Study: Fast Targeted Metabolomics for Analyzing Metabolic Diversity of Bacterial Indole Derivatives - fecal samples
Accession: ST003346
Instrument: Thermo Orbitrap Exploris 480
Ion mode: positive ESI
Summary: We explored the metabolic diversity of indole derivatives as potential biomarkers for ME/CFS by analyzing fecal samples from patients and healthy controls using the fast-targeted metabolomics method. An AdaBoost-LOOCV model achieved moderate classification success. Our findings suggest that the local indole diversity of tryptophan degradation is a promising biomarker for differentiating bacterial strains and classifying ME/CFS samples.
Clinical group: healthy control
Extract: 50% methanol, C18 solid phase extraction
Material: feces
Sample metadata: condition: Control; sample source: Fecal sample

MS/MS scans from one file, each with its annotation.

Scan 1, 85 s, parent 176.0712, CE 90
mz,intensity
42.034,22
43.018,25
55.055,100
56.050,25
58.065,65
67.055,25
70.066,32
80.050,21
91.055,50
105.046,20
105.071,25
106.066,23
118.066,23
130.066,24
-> The ion is C10H10NO2+.
Assigned peaks: m/z 42.034 C2H4N+ | m/z 43.018 C2H3O+ | m/z 55.055 C4H7+ | m/z 56.050 C3H6N+ | m/z 67.055 C5H7+ | m/z 80.050 C5H6N+ (C5H4O2 lost) | m/z 91.055 C7H7+ (C3H3NO2 lost) | m/z 105.071 C8H9+ (C2HNO2 lost) | m/z 106.066 C7H8N+ (C3H2O2 lost) | m/z 118.066 C8H8N+ (C2H2O2 lost) | m/z 130.066 C9H8N+ (CH2O2 lost)

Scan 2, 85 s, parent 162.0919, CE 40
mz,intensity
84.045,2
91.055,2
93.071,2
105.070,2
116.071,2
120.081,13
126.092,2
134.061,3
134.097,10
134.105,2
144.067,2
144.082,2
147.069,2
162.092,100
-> The ion is C10H12NO+.
Assigned peaks: m/z 84.045 C4H6NO+ (C6H6 lost) | m/z 91.055 C7H7+ (C3H5NO lost) | m/z 93.071 C7H9+ (C3H3NO lost) | m/z 105.070 C8H9+ (C2H3NO lost) | m/z 120.081 C8H10N+ (C2H2O lost) | m/z 134.061 C8H8NO+ (C2H4 lost) | m/z 134.097 C9H12N+ (CO lost) | m/z 144.082 C10H10N+ (H2O lost) | m/z 147.069 C9H9NO+• | m/z 162.092 precursor

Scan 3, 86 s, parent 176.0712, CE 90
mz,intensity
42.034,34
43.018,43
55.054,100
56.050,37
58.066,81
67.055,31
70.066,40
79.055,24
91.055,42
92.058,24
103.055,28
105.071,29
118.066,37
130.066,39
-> The ion is C10H10NO2+.
Assigned peaks: m/z 42.034 C2H4N+ | m/z 43.018 C2H3O+ | m/z 55.054 C4H7+ | m/z 56.050 C3H6N+ | m/z 67.055 C5H7+ | m/z 79.055 C6H7+ (C4H3NO2 lost) | m/z 91.055 C7H7+ (C3H3NO2 lost) | m/z 103.055 C8H7+ (C2H3NO2 lost) | m/z 105.071 C8H9+ (C2HNO2 lost) | m/z 118.066 C8H8N+ (C2H2O2 lost) | m/z 130.066 C9H8N+ (CH2O2 lost)

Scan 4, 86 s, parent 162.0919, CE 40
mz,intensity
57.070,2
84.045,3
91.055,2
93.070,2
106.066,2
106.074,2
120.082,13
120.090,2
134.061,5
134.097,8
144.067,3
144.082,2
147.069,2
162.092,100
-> The ion is C10H12NO+.
Assigned peaks: m/z 57.070 C4H9+ | m/z 84.045 C4H6NO+ (C6H6 lost) | m/z 91.055 C7H7+ (C3H5NO lost) | m/z 93.070 C7H9+ (C3H3NO lost) | m/z 106.066 C7H8N+ (C3H4O lost) | m/z 120.082 C8H10N+ (C2H2O lost) | m/z 134.061 C8H8NO+ (C2H4 lost) | m/z 134.097 C9H12N+ (CO lost) | m/z 144.082 C10H10N+ (H2O lost) | m/z 147.069 C9H9NO+• | m/z 162.092 precursor

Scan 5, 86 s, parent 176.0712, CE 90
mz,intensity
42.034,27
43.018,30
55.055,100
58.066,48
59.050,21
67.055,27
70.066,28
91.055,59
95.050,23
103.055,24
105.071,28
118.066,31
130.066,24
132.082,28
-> The ion is C10H10NO2+.
Assigned peaks: m/z 42.034 C2H4N+ | m/z 43.018 C2H3O+ | m/z 55.055 C4H7+ | m/z 67.055 C5H7+ | m/z 91.055 C7H7+ (C3H3NO2 lost) | m/z 95.050 C6H7O+ (C4H3NO lost) | m/z 103.055 C8H7+ (C2H3NO2 lost) | m/z 105.071 C8H9+ (C2HNO2 lost) | m/z 118.066 C8H8N+ (C2H2O2 lost) | m/z 130.066 C9H8N+ (CH2O2 lost) | m/z 132.082 C9H10N+ (CO2 lost)
